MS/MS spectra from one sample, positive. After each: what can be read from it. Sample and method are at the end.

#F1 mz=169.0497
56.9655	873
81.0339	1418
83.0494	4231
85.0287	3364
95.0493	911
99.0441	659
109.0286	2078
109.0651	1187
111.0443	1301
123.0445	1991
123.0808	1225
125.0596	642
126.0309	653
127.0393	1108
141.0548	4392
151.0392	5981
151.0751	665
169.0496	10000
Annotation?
Ion formula C8H9O4+; adduct and structure open. (p = 1.00). RT 0.5 min.
Assigned peaks: m/z 169.0496 precursor; m/z 151.0392 C8H7O3+; m/z 141.0548 C7H9O3+; m/z 127.0393 C6H7O3+; m/z 126.0309 C6H6O3+•; m/z 125.0596 C7H9O2+; m/z 123.0445 C7H7O2+; m/z 111.0443 C6H7O2+; m/z 109.0286 C6H5O2+; m/z 99.0441 C5H7O2+; m/z 95.0493 C6H7O+; m/z 85.0287 C4H5O2+; m/z 83.0494 C5H7O+; m/z 81.0339 C5H5O+

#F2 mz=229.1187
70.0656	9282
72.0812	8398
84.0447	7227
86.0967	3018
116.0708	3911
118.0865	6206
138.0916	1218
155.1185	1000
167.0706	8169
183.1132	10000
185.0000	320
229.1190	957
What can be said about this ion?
Ion C10H17N2O4+, likely [M+H]+ of C10H16N2O4; structure open. Likely class: Carboxylic acids and derivatives. (p = 0.96). RT 0.7 min.
Chance of each structure for C10H16N2O4 [M+H]+: Pyroglutamylvaline, CC(C)C(NC(=O)C1CCC(=O)N1)C(=O)O: 30%; 3-(3,6-dioxo-5-propan-2-ylpiperazin-2-yl)propanoic acid, CC(C)C1NC(=O)C(CCC(=O)O)NC1=O: 5%; something else: 65%
Assigned peaks: m/z 229.1190 precursor; m/z 183.1132 C9H15N2O2+; m/z 167.0706 C9H11O3+; m/z 155.1185 C8H15N2O+; m/z 138.0916 C8H12NO+; m/z 118.0865 C5H12NO2+; m/z 116.0708 C5H10NO2+; m/z 86.0967 C5H12N+; m/z 84.0447 C4H6NO+; m/z 72.0812 C4H10N+; m/z 70.0656 C4H8N+

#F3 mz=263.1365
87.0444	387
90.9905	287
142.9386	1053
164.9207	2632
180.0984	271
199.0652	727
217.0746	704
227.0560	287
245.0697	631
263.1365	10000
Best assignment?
No annotation. RT 0.8 min.

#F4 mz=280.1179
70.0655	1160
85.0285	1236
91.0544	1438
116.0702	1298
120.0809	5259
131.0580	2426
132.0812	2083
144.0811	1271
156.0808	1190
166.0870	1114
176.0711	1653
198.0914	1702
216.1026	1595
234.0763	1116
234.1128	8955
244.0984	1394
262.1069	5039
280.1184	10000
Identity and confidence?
Ion formula C14H18NO5+; adduct and structure open. (p = 0.99). RT 0.5 min.
Chance of each structure for C14H19NO6 [M+H-H2O]+: O=C(O)C(Cc1ccccc1)NCC(=O)C(O)C(O)CO: 27%; O=C(O)C(Cc1ccccc1)NCC1(O)OCC(O)C1O: 11%; something else: 62%
Assigned peaks: m/z 280.1184 precursor; m/z 262.1069 C14H16NO4+; m/z 234.1128 C13H16NO3+; m/z 234.0763 C12H12NO4+; m/z 216.1026 C13H14NO2+; m/z 198.0914 C13H12NO+; m/z 176.0711 C10H10NO2+; m/z 166.0870 C9H12NO2+; m/z 156.0808 C11H10N+; m/z 144.0811 C10H10N+; m/z 132.0812 C9H10N+; m/z 120.0809 C8H10N+; m/z 116.0702 C5H10NO2+; m/z 91.0544 C7H7+; m/z 85.0285 C4H5O2+; m/z 70.0655 C4H8N+

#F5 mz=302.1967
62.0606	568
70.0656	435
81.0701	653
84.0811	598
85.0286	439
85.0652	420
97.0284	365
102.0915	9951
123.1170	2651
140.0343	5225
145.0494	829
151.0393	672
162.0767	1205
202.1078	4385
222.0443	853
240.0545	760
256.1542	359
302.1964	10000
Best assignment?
Ion C15H28NO5+, likely [M+H]+ of C15H27NO5; structure open. (p = 0.95). RT 0.5 min.
Chance of each structure for C15H27NO5 [M+H]+: CC1(C)CC(O)CC(C)(C)N1CCOC(=O)CCC(=O)O: 30%; CC1(C)CC(OC(=O)CCC(=O)O)CC(C)(C)N1CCO: 30%; something else: 40%
Assigned peaks: m/z 302.1964 precursor; m/z 202.1078 C9H16NO4+; m/z 162.0767 C6H12NO4+; m/z 151.0393 C8H7O3+; m/z 145.0494 C6H9O4+; m/z 140.0343 C6H6NO3+; m/z 123.1170 C9H15+; m/z 102.0915 C5H12NO+; m/z 85.0652 C5H9O+; m/z 85.0286 C4H5O2+; m/z 84.0811 C5H10N+; m/z 81.0701 C6H9+; m/z 70.0656 C4H8N+; m/z 62.0606 C2H8NO+

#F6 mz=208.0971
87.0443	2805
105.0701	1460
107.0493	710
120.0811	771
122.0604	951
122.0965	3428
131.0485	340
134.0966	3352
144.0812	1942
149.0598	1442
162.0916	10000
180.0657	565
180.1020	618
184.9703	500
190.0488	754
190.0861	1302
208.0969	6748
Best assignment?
Ion C11H14NO3+, likely [M+H]+ of C11H13NO3; structure open. Likely class: Carboxylic acids and derivatives. (p = 0.96). RT 0.6 min.
Assigned peaks: m/z 208.0969 precursor; m/z 190.0861 C11H12NO2+; m/z 180.1020 C10H14NO2+; m/z 180.0657 C9H10NO3+; m/z 162.0916 C10H12NO+; m/z 149.0598 C9H9O2+; m/z 144.0812 C10H10N+; m/z 134.0966 C9H12N+; m/z 122.0965 C8H12N+; m/z 122.0604 C7H8NO+; m/z 120.0811 C8H10N+; m/z 107.0493 C7H7O+; m/z 105.0701 C8H9+; m/z 87.0443 C4H7O2+

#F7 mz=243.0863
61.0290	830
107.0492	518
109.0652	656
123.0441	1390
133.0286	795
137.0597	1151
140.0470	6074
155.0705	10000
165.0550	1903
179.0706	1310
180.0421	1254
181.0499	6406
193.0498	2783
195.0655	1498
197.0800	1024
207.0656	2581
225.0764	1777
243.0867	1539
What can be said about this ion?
Ion C11H15O6+, likely [M+H]+ of C11H14O6; structure open. (p = 0.99). RT 1.1 min.
Chance of each structure for C11H14O6 [M+H]+: 2,3-dihydroxy-1-(4-hydroxy-3,5-dimethoxyphenyl)propan-1-one, COc1cc(C(=O)C(O)CO)cc(OC)c1O: 48%; methyl 2-hydroxy-2-(4-hydroxy-3,5-dimethoxyphenyl)acetate, COC(=O)C(O)c1cc(OC)c(O)c(OC)c1: 4%; something else: 48%
Assigned peaks: m/z 243.0867 precursor; m/z 225.0764 C11H13O5+; m/z 207.0656 C11H11O4+; m/z 195.0655 C10H11O4+; m/z 193.0498 C10H9O4+; m/z 181.0499 C9H9O4+; m/z 180.0421 C9H8O4+•; m/z 179.0706 C10H11O3+; m/z 165.0550 C9H9O3+; m/z 155.0705 C8H11O3+; m/z 140.0470 C7H8O3+•; m/z 137.0597 C8H9O2+; m/z 133.0286 C8H5O2+; m/z 123.0441 C7H7O2+; m/z 109.0652 C7H9O+; m/z 107.0492 C7H7O+; m/z 61.0290 C2H5O2+

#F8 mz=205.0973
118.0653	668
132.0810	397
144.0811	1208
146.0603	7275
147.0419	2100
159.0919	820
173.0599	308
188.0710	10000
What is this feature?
Level 2: Tryptophan | C11H12N2O2 | [M+H]+ | NC(Cc1c[nH]c2ccccc12)C(=O)O Ambiguous: O=C(O)CNCc1c[nH]c2ccccc12 fits too. (Organoheterocyclic compounds / Indoles and derivatives). RT 1.0 min.
Assigned peaks: m/z 188.0710 C11H10NO2+; m/z 159.0919 C10H11N2+; m/z 146.0603 C9H8NO+; m/z 144.0811 C10H10N+; m/z 132.0810 C9H10N+; m/z 118.0653 C8H8N+

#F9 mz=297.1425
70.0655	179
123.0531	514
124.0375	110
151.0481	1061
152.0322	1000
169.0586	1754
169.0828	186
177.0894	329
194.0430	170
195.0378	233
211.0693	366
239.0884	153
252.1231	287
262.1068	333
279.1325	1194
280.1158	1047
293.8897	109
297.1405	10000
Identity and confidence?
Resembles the [M+Na]+ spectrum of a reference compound (CCCC(=O)NC(CCC(N)=O)C(=O)O, m/z 239.1002); the precursor differs by +C3H6O. That gives C12H22N2O5 ([M+Na]+). Treat the relationship as a lead only. RT 1.1 min.
Assigned peaks: m/z 297.1405 precursor; m/z 280.1158 C12H19NNaO5+; m/z 279.1325 C12H20N2NaO4+; m/z 169.0586 C5H10N2NaO3+; m/z 152.0322 C5H7NNaO3+; m/z 151.0481 C5H8N2NaO2+; m/z 124.0375 C4H7NNaO2+; m/z 123.0531 C4H8N2NaO+

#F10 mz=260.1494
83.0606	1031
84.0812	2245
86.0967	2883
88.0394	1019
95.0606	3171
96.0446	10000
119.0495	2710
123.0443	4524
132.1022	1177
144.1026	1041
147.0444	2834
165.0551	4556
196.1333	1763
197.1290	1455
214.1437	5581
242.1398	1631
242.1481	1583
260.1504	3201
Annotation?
Ion formula C12H22NO5+; adduct and structure open. Likely class: Carboxylic acids and derivatives. (p = 0.99). RT 0.5 min.
Assigned peaks: m/z 260.1504 precursor; m/z 242.1398 C12H20NO4+; m/z 214.1437 C11H20NO3+; m/z 196.1333 C11H18NO2+; m/z 165.0551 C9H9O3+; m/z 147.0444 C9H7O2+; m/z 144.1026 C7H14NO2+; m/z 132.1022 C6H14NO2+; m/z 123.0443 C7H7O2+; m/z 119.0495 C8H7O+; m/z 96.0446 C5H6NO+; m/z 88.0394 C3H6NO2+; m/z 86.0967 C5H12N+; m/z 84.0812 C5H10N+

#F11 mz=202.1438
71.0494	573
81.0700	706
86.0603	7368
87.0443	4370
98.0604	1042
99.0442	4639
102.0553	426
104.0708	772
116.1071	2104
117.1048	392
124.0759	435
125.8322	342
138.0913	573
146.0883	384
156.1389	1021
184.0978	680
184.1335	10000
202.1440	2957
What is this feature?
Ion C10H20NO3+, likely [M+H]+ of C10H19NO3; structure open. (p = 0.89). RT 0.7 min.
Assigned peaks: m/z 202.1440 precursor; m/z 184.1335 C10H18NO2+; m/z 156.1389 C9H18NO+; m/z 138.0913 C8H12NO+; m/z 124.0759 C7H10NO+; m/z 116.1071 C6H14NO+; m/z 104.0708 C4H10NO2+; m/z 102.0553 C4H8NO2+; m/z 99.0442 C5H7O2+; m/z 98.0604 C5H8NO+; m/z 87.0443 C4H7O2+; m/z 86.0603 C4H8NO+; m/z 81.0700 C6H9+; m/z 71.0494 C4H7O+

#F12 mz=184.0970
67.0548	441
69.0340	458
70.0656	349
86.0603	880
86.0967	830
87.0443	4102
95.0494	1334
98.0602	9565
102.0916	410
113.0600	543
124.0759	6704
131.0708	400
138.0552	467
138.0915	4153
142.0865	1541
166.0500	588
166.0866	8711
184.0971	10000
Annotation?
Ion formula C9H14NO3+; adduct and structure open. (p = 1.00). RT 0.5 min.
Assigned peaks: m/z 184.0971 precursor; m/z 166.0866 C9H12NO2+; m/z 142.0865 C7H12NO2+; m/z 138.0915 C8H12NO+; m/z 138.0552 C7H8NO2+; m/z 131.0708 C6H11O3+; m/z 124.0759 C7H10NO+; m/z 113.0600 C6H9O2+; m/z 102.0916 C5H12NO+; m/z 98.0602 C5H8NO+; m/z 95.0494 C6H7O+; m/z 87.0443 C4H7O2+; m/z 86.0967 C5H12N+; m/z 86.0603 C4H8NO+; m/z 69.0340 C4H5O+; m/z 67.0548 C5H7+

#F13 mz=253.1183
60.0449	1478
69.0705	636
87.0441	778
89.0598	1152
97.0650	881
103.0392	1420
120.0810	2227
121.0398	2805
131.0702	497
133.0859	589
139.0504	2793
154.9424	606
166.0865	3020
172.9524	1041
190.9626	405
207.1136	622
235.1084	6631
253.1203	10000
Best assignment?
Unassigned. RT 0.8 min.

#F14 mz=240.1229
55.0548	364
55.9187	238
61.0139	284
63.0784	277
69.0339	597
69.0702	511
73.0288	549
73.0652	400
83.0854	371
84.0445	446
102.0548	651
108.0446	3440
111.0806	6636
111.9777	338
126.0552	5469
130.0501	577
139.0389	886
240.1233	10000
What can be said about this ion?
Ion formula probably C12H18NO4+. Likely class: Carboxylic acids and derivatives. (p = 0.84). RT 1.1 min.
Assigned peaks: m/z 240.1233 precursor; m/z 139.0389 C7H7O3+; m/z 130.0501 C5H8NO3+; m/z 126.0552 C6H8NO2+; m/z 111.0806 C7H11O+; m/z 108.0446 C6H6NO+; m/z 102.0548 C4H8NO2+; m/z 84.0445 C4H6NO+; m/z 83.0854 C6H11+; m/z 73.0652 C4H9O+; m/z 73.0288 C3H5O2+; m/z 69.0702 C5H9+; m/z 69.0339 C4H5O+; m/z 55.0548 C4H7+

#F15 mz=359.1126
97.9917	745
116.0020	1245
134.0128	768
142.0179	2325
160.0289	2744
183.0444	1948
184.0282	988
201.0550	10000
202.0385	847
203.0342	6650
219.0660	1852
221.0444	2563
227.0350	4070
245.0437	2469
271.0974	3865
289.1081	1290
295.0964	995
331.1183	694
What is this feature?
Ion formula C19H19O7+; adduct and structure open. (p = 0.93). RT 1.1 min.
Assigned peaks: m/z 331.1183 C18H19O6+; m/z 295.0964 C18H15O4+; m/z 289.1081 C16H17O5+; m/z 271.0974 C16H15O4+; m/z 227.0350 C13H7O4+; m/z 221.0444 C11H9O5+; m/z 219.0660 C12H11O4+; m/z 203.0342 C11H7O4+; m/z 201.0550 C12H9O3+; m/z 183.0444 C12H7O2+

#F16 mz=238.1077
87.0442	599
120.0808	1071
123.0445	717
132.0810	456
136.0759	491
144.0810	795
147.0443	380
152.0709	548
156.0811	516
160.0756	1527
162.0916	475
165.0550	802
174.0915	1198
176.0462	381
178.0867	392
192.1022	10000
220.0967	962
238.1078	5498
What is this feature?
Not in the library, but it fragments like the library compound (O=C(O)C(Cc1ccc(O)cc1)NCC(O)CO) offset by -18.0106 = -H2O. That gives C12H16NO4+. The formula is firmer than the structure. RT 0.5 min.
Assigned peaks: m/z 238.1078 precursor; m/z 220.0967 C12H14NO3+; m/z 192.1022 C11H14NO2+; m/z 174.0915 C11H12NO+; m/z 165.0550 C9H9O3+; m/z 162.0916 C10H12NO+; m/z 156.0811 C11H10N+; m/z 147.0443 C9H7O2+; m/z 144.0810 C10H10N+; m/z 136.0759 C8H10NO+; m/z 132.0810 C9H10N+; m/z 123.0445 C7H7O2+

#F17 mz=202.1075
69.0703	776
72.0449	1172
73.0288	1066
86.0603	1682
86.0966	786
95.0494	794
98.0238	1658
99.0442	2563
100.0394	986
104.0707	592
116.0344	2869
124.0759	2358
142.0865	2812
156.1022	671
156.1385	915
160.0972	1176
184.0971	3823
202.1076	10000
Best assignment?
Ion formula C9H16NO4+; adduct and structure open. (p = 1.00). RT 0.5 min.
Assigned peaks: m/z 202.1076 precursor; m/z 184.0971 C9H14NO3+; m/z 160.0972 C7H14NO3+; m/z 156.1022 C8H14NO2+; m/z 142.0865 C7H12NO2+; m/z 124.0759 C7H10NO+; m/z 116.0344 C4H6NO3+; m/z 104.0707 C4H10NO2+; m/z 100.0394 C4H6NO2+; m/z 99.0442 C5H7O2+; m/z 98.0238 C4H4NO2+; m/z 95.0494 C6H7O+; m/z 86.0966 C5H12N+; m/z 86.0603 C4H8NO+; m/z 73.0288 C3H5O2+; m/z 72.0449 C3H6NO+; m/z 69.0703 C5H9+

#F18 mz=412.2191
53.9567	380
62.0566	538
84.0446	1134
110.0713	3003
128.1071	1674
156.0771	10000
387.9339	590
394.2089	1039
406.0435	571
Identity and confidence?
Ion C18H30N5O6+, likely [M+H]+ of C18H29N5O6; structure open. (p = 0.98). RT 0.8 min.
Chance of each structure for C18H29N5O6 [M+H]+: CCCCC(O)CC(=O)NC(CCC(N)=O)C(=O)NC(Cc1cnc[nH]1)C(=O)O (in silico): 20%; something else: 80%
Assigned peaks: m/z 394.2089 C18H28N5O5+; m/z 156.0771 C6H10N3O2+; m/z 128.1071 C7H14NO+; m/z 110.0713 C5H8N3+; m/z 84.0446 C4H6NO+

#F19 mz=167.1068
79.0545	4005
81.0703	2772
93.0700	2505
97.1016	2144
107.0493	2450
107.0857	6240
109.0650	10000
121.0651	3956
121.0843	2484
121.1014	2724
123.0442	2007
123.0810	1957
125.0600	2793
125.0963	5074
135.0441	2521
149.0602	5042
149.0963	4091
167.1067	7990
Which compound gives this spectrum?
Ion formula C10H15O2+; adduct and structure open. (p = 1.00). RT 0.8 min.
Assigned peaks: m/z 167.1067 precursor; m/z 149.0963 C10H13O+; m/z 125.0963 C8H13O+; m/z 125.0600 C7H9O2+; m/z 123.0810 C8H11O+; m/z 123.0442 C7H7O2+; m/z 121.1014 C9H13+; m/z 121.0651 C8H9O+; m/z 109.0650 C7H9O+; m/z 107.0857 C8H11+; m/z 107.0493 C7H7O+; m/z 97.1016 C7H13+; m/z 93.0700 C7H9+; m/z 81.0703 C6H9+; m/z 79.0545 C6H7+

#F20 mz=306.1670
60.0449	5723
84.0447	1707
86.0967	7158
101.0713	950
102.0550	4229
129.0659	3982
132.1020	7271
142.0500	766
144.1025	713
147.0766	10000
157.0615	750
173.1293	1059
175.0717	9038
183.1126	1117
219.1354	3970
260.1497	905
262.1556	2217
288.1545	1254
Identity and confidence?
Ion C12H24N3O6+, likely [M+H]+ of C12H23N3O6; structure open. Likely class: Polypeptides. (p = 1.00). RT 0.6 min.
Chance of each structure for C12H23N3O6 [M+H]+: Ser-Ser-Leu, CC(C)CC(NC(=O)C(CO)NC(=O)C(N)CO)C(=O)O: 49%; Ser-Ser-Ile, CCC(C)C(NC(=O)C(CO)NC(=O)C(N)CO)C(=O)O: 10%; something else: 41%
Assigned peaks: m/z 183.1126 C9H15N2O2+; m/z 175.0717 C6H11N2O4+; m/z 173.1293 C8H17N2O2+; m/z 157.0615 C6H9N2O3+; m/z 147.0766 C5H11N2O3+; m/z 144.1025 C7H14NO2+; m/z 142.0500 C6H8NO3+; m/z 132.1020 C6H14NO2+; m/z 129.0659 C5H9N2O2+; m/z 102.0550 C4H8NO2+; m/z 101.0713 C4H9N2O+; m/z 86.0967 C5H12N+; m/z 84.0447 C4H6NO+; m/z 60.0449 C2H6NO+

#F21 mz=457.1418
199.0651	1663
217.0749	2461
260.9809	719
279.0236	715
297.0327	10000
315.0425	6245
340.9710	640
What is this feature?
Not annotated. RT 0.7 min.

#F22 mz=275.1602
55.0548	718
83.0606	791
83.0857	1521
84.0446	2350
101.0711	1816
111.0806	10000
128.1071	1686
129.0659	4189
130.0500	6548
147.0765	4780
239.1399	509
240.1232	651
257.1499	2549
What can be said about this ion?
Ion C12H23N2O5+, likely [M+H]+ of C12H22N2O5; structure open. (p = 0.99). RT 1.1 min.
Chance of each structure for C12H22N2O5 [M+H]+: N(2)-(3-hydroxy-3-methylhexanoyl)-glutamine, CCCC(C)(O)CC(=O)NC(CCC(N)=O)C(=O)O: 30%; 5-amino-2-(3-hydroxyheptanoylamino)-5-oxopentanoic acid, CCCCC(O)CC(=O)NC(CCC(N)=O)C(=O)O (in silico): 3%; something else: 67%
Assigned peaks: m/z 257.1499 C12H21N2O4+; m/z 240.1232 C12H18NO4+; m/z 239.1399 C12H19N2O3+; m/z 147.0765 C5H11N2O3+; m/z 130.0500 C5H8NO3+; m/z 129.0659 C5H9N2O2+; m/z 128.1071 C7H14NO+; m/z 111.0806 C7H11O+; m/z 101.0711 C4H9N2O+; m/z 84.0446 C4H6NO+; m/z 83.0857 C6H11+; m/z 83.0606 C4H7N2+; m/z 55.0548 C4H7+

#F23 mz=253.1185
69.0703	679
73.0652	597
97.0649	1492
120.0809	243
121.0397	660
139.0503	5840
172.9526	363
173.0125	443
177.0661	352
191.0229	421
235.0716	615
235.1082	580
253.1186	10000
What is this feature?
Ion formula C12H17N2O4+; adduct and structure open. (p = 0.96). RT 0.5 min.
Assigned peaks: m/z 253.1186 precursor; m/z 235.1082 C12H15N2O3+; m/z 177.0661 C9H9N2O2+; m/z 139.0503 C6H7N2O2+; m/z 121.0397 C6H5N2O+; m/z 120.0809 C8H10N+; m/z 97.0649 C6H9O+; m/z 73.0652 C4H9O+; m/z 69.0703 C5H9+

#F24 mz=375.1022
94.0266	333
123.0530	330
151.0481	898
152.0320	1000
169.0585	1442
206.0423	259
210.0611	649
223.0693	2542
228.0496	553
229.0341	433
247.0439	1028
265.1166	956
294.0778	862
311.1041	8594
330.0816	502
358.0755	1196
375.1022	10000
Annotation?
Ion C13H24N2NaO5S2+, likely [M+Na]+ of C13H24N2O5S2; structure open. Likely class: Carboxylic acids and derivatives. (p = 0.92). RT 0.9 min.
Assigned peaks: m/z 375.1022 precursor; m/z 358.0755 C13H21NNaO5S2+; m/z 330.0816 C12H21NNaO4S2+; m/z 311.1041 C12H20N2NaO4S+; m/z 265.1166 C11H18N2NaO4+; m/z 247.0439 C8H16NaO3S2+; m/z 228.0496 C8H15NNaOS2+; m/z 223.0693 C8H12N2NaO4+; m/z 169.0585 C5H10N2NaO3+; m/z 152.0320 C5H7NNaO3+; m/z 151.0481 C5H8N2NaO2+

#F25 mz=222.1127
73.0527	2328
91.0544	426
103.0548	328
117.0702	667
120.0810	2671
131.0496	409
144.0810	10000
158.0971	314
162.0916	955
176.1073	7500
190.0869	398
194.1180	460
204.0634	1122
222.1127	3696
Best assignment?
Ion formula C12H16NO3+; adduct and structure open. Likely class: Carboxylic acids and derivatives. (p = 1.00). RT 0.7 min.
Chance of each structure for C12H17NO4 [M+H-H2O]+: CC(NC(Cc1ccccc1)C(=O)O)C(O)O: 18%; something else: 82%
Assigned peaks: m/z 222.1127 precursor; m/z 194.1180 C11H16NO2+; m/z 176.1073 C11H14NO+; m/z 162.0916 C10H12NO+; m/z 144.0810 C10H10N+; m/z 131.0496 C9H7O+; m/z 120.0810 C8H10N+; m/z 117.0702 C9H9+; m/z 91.0544 C7H7+

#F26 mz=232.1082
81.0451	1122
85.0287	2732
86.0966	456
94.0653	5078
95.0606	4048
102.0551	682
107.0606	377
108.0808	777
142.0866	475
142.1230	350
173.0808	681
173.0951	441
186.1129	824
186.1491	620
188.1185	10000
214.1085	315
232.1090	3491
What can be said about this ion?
Ion formula C12H14N3O2+; adduct and structure open. (p = 0.98). RT 0.5 min.
Assigned peaks: m/z 232.1090 precursor; m/z 188.1185 C11H14N3+; m/z 108.0808 C7H10N+; m/z 102.0551 C4H8NO2+; m/z 95.0606 C5H7N2+; m/z 94.0653 C6H8N+; m/z 85.0287 C4H5O2+; m/z 81.0451 C4H5N2+

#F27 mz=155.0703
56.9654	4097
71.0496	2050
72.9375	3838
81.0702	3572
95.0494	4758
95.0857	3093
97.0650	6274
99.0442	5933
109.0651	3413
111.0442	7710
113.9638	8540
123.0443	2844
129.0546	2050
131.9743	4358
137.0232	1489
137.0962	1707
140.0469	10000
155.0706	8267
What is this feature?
Ion C8H11O3+, likely [M+H]+ of C8H10O3; structure open. Likely class: Phenols. (p = 0.94). RT 1.1 min.
Chance of each structure for C8H10O3 [M+H]+: Syringol, COc1cccc(OC)c1O: 42%; 2,5-Dimethoxyphenol, COc1ccc(OC)c(O)c1: 6%; 2,4-Dimethoxyphenol, COc1ccc(O)c(OC)c1: 4%; something else: 48%
Assigned peaks: m/z 155.0706 precursor; m/z 140.0469 C7H8O3+•; m/z 129.0546 C6H9O3+; m/z 123.0443 C7H7O2+; m/z 111.0442 C6H7O2+; m/z 109.0651 C7H9O+; m/z 99.0442 C5H7O2+; m/z 97.0650 C6H9O+; m/z 95.0494 C6H7O+; m/z 81.0702 C6H9+; m/z 71.0496 C4H7O+

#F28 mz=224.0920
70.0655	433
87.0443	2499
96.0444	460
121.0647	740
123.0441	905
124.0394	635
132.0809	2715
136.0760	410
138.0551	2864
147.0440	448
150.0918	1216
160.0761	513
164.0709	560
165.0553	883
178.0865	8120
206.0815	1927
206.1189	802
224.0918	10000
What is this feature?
Ion formula C11H14NO4+; adduct and structure open. (p = 1.00). RT 0.5 min.
Assigned peaks: m/z 224.0918 precursor; m/z 206.0815 C11H12NO3+; m/z 178.0865 C10H12NO2+; m/z 165.0553 C9H9O3+; m/z 164.0709 C9H10NO2+; m/z 160.0761 C10H10NO+; m/z 150.0918 C9H12NO+; m/z 147.0440 C9H7O2+; m/z 138.0551 C7H8NO2+; m/z 136.0760 C8H10NO+; m/z 132.0809 C9H10N+; m/z 124.0394 C6H6NO2+; m/z 123.0441 C7H7O2+; m/z 121.0647 C8H9O+; m/z 96.0444 C5H6NO+; m/z 87.0443 C4H7O2+; m/z 70.0655 C4H8N+

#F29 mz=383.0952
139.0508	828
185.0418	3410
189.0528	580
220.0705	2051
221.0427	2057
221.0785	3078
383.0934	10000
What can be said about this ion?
Ion C15H20NaO10+, likely [M+Na]+ of C15H20O10; structure open. (p = 0.97). RT 0.9 min.
Chance of each structure for C15H20O10 [M+Na]+: Benzoic acid + 1O, 2MeO, O-Hex, COc1cc(C(=O)OC2OC(CO)C(O)C(O)C2O)cc(OC)c1O: 11%; Glucosyringic acid, COc1cc(C(=O)O)cc(OC)c1OC1OC(CO)C(O)C(O)C1O: 9%; COc1cc(C(=O)OC2OC(CO)C(O)C(O)C2O)cc(O)c1OC: 3%; something else: 77%
Assigned peaks: m/z 383.0934 precursor; m/z 221.0785 C10H14NaO4+; m/z 221.0427 C9H10NaO5+; m/z 220.0705 C10H13NaO4+•; m/z 189.0528 C9H10NaO3+; m/z 185.0418 C6H10NaO5+

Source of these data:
Organism or sample type: Homo sapiens
Acquired on: Q Exactive
Sample: time: day 10; clinical group: Staphylococcus aureus device infection; method: C18 reverse phase, positive ESI, Q Exactive; treatment: bacteriophage therapy with antibiotics; material: skin swab; extract: ethanol-water (1:1)
Title: Bacteriophage
Tags: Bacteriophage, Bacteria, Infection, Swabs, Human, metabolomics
